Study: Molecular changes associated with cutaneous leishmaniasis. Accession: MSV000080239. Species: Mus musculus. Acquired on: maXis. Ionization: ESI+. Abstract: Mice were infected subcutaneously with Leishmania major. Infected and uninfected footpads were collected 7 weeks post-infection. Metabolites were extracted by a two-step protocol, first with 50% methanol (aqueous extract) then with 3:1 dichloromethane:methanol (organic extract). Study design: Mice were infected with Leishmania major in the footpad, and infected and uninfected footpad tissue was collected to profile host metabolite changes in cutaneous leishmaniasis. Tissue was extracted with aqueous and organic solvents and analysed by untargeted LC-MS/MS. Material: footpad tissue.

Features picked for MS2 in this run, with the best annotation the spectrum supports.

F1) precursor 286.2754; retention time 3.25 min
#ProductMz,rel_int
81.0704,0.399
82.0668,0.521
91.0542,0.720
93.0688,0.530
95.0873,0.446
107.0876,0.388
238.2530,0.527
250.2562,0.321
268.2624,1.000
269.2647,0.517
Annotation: Ion formula C17H36NO2+; adduct and structure open. Confidence 0.93.
Fragment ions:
- 81.0704 C6H9+
- 82.0668 C5H8N+
- 91.0542 C7H7+
- 93.0688 C7H9+
- 95.0873 C7H11+
- 107.0876 C8H11+
- 238.2530 C16H32N+ (CH4O2 lost)
- 250.2562 C17H32N+ (2 H2O lost)
- 268.2624 C17H34NO+ (H2O lost)

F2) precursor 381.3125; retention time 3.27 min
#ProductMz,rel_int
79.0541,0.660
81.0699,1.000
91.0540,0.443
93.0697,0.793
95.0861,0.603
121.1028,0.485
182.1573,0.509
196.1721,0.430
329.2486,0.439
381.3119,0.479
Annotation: Tentative composition C22H41N2O3+. Confidence 0.72.
Fragment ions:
- 79.0541 C6H7+
- 81.0699 C6H9+
- 91.0540 C7H7+
- 93.0697 C7H9+
- 95.0861 C7H11+
- 121.1028 C9H13+
- 196.1721 C12H22NO+
- 381.3119 C22H41N2O3+ precursor

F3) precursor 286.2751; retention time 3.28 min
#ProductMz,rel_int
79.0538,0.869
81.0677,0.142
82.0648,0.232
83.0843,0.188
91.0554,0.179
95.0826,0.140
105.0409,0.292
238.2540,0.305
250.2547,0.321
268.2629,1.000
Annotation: Ion formula C17H36NO2+; adduct and structure open. Confidence 0.99.
Fragment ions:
- 79.0538 C6H7+
- 82.0648 C5H8N+
- 83.0843 C6H11+
- 91.0554 C7H7+
- 238.2540 C16H32N+ (CH4O2 lost)
- 250.2547 C17H32N+ (2 H2O lost)
- 268.2629 C17H34NO+ (H2O lost)

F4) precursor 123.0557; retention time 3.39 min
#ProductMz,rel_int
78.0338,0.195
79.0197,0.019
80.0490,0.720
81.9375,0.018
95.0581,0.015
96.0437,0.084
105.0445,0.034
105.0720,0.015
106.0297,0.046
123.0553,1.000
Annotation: Ion formula C6H7N2O+; adduct and structure open. Likely class: Pyridines and derivatives. Confidence 1.00.
Fragment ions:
- 78.0338 C5H4N+ (CH3NO lost)
- 80.0490 C5H6N+ (HNCO lost)
- 96.0437 C5H6NO+ (HCN lost)
- 105.0445 C6H5N2+ (H2O lost)
- 106.0297 C6H4NO+ (NH3 lost)
- 123.0553 C6H7N2O+ precursor

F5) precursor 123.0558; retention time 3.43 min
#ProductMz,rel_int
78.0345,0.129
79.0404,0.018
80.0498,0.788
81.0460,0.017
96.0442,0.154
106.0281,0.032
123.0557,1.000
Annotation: Ion formula C6H7N2O+; adduct and structure open. Likely class: Pyridines and derivatives. Confidence 1.00.
Fragment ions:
- 78.0345 C5H4N+ (CH3NO lost)
- 80.0498 C5H6N+ (HNCO lost)
- 96.0442 C5H6NO+ (HCN lost)
- 106.0281 C6H4NO+ (NH3 lost)
- 123.0557 C6H7N2O+ precursor
